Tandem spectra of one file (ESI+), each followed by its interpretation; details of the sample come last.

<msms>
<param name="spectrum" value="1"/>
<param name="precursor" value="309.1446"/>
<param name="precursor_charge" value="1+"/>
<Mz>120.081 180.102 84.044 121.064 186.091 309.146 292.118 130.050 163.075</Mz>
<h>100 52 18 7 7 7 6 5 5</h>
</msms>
Likely formula C15H20N2O5 ([M+H]+, ion C15H21N2O5+). Class: Carboxylic acids and derivatives. RT = 229 s.
Peak formulas, by exact mass: 309.146 = C15H21N2O5+ precursor; 292.118 = C15H18NO5+ (loss of NH3); 186.091 = C12H12NO+; 180.102 = C10H14NO2+; 163.075 = C10H11O2+; 130.050 = C5H8NO3+; 121.064 = C8H9O+; 120.081 = C8H10N+; 84.044 = C4H6NO+
Possible structures for C15H20N2O5 [M+H]+ (probability): COC(=O)C(Cc1ccccc1)NC(=O)CCC(N)C(=O)O (in silico), p=23%; something else, p=77%

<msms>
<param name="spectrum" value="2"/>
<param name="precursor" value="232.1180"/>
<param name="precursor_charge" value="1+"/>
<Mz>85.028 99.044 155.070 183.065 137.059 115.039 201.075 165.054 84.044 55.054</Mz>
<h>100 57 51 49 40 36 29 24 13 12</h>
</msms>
Likely formula C10H14O5 ([M+NH4]+, ion C10H18NO5+). RT = 224 s.
Peak formulas, by exact mass: 201.075 = C9H13O5+ (loss of CH5N); 183.065 = C9H11O4+ (loss of CH7NO); 165.054 = C9H9O3+ (loss of CH9NO2); 155.070 = C8H11O3+ (loss of C2H7NO2); 137.059 = C8H9O2+ (loss of C2H9NO3); 115.039 = C5H7O3+; 99.044 = C5H7O2+; 85.028 = C4H5O2+; 55.054 = C4H7+

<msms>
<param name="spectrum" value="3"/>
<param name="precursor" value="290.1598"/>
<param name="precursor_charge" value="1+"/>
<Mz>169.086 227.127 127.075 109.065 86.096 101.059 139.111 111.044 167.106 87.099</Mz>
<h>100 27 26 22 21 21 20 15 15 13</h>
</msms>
The ion is C13H24NO6+. RT = 226 s.
Peak formulas, by exact mass: 227.127 = C12H19O4+ (loss of CH5NO2); 169.086 = C9H13O3+; 167.106 = C10H15O2+; 139.111 = C9H15O+; 127.075 = C7H11O2+; 111.044 = C6H7O2+; 109.065 = C7H9O+; 101.059 = C5H9O2+

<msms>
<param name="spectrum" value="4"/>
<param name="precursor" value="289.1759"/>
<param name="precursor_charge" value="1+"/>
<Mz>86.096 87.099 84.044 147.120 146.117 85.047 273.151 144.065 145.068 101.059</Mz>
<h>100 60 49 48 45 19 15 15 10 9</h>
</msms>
Likely formula C13H24N2O5 ([M+H]+, ion C13H25N2O5+). RT = 222 s.
Peak formulas, by exact mass: 146.117 = C7H16NO2+; 144.065 = C6H10NO3+; 101.059 = C5H9O2+; 86.096 = C5H12N+; 84.044 = C4H6NO+

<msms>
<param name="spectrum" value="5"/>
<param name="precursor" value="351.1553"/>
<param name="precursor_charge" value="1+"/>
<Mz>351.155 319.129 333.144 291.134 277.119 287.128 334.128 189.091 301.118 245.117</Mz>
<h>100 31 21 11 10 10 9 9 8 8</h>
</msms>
The ion is C17H23N2O6+. RT = 223 s.
Peak formulas, by exact mass: 351.155 = C17H23N2O6+ precursor; 334.128 = C17H20NO6+ (loss of NH3); 333.144 = C17H21N2O5+ (loss of H2O); 319.129 = C16H19N2O5+ (loss of CH4O); 301.118 = C16H17N2O4+ (loss of CH6O2); 291.134 = C15H19N2O4+ (loss of C2H4O2); 277.119 = C14H17N2O4+ (loss of C3H6O2); 245.117 = C15H17O3+; 189.091 = C12H13O2+

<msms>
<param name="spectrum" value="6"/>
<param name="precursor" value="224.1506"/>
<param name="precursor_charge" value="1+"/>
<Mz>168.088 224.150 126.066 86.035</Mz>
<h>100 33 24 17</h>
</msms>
The ion is C10H18N5O+. Class: Triazines. RT = 228 s.
Peak formulas, by exact mass: 224.150 = C10H18N5O+ precursor; 168.088 = C6H10N5O+ (loss of C4H8); 126.066 = C5H8N3O+ (loss of C5H10N2)

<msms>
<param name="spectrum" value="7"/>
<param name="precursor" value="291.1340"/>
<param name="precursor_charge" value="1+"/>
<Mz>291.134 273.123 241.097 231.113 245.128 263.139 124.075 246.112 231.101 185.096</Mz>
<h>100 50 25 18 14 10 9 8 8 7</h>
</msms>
The ion is C15H19N2O4+. RT = 223 s.
Peak formulas, by exact mass: 291.134 = C15H19N2O4+ precursor; 273.123 = C15H17N2O3+ (loss of H2O); 263.139 = C14H19N2O3+ (loss of CO); 246.112 = C14H16NO3+ (loss of CH3NO); 245.128 = C14H17N2O2+ (loss of CH2O2); 241.097 = C14H13N2O2+ (loss of CH6O2); 231.113 = C13H15N2O2+ (loss of C2H4O2); 231.101 = C14H15O3+ (loss of CH4N2O); 185.096 = C13H13O+; 124.075 = C7H10NO+

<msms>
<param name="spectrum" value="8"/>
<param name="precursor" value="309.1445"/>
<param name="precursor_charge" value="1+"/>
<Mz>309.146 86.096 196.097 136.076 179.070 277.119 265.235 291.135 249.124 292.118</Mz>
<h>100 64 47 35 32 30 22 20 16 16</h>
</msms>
Likely formula C15H20N2O5 ([M+H]+, ion C15H21N2O5+). RT = 222 s.
Peak formulas, by exact mass: 309.146 = C15H21N2O5+ precursor; 292.118 = C15H18NO5+ (loss of NH3); 249.124 = C13H17N2O3+ (loss of C2H4O2); 196.097 = C10H14NO3+; 179.070 = C10H11O3+; 136.076 = C8H10NO+; 86.096 = C5H12N+

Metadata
MS platform: Orbitrap Fusion Lumos
Study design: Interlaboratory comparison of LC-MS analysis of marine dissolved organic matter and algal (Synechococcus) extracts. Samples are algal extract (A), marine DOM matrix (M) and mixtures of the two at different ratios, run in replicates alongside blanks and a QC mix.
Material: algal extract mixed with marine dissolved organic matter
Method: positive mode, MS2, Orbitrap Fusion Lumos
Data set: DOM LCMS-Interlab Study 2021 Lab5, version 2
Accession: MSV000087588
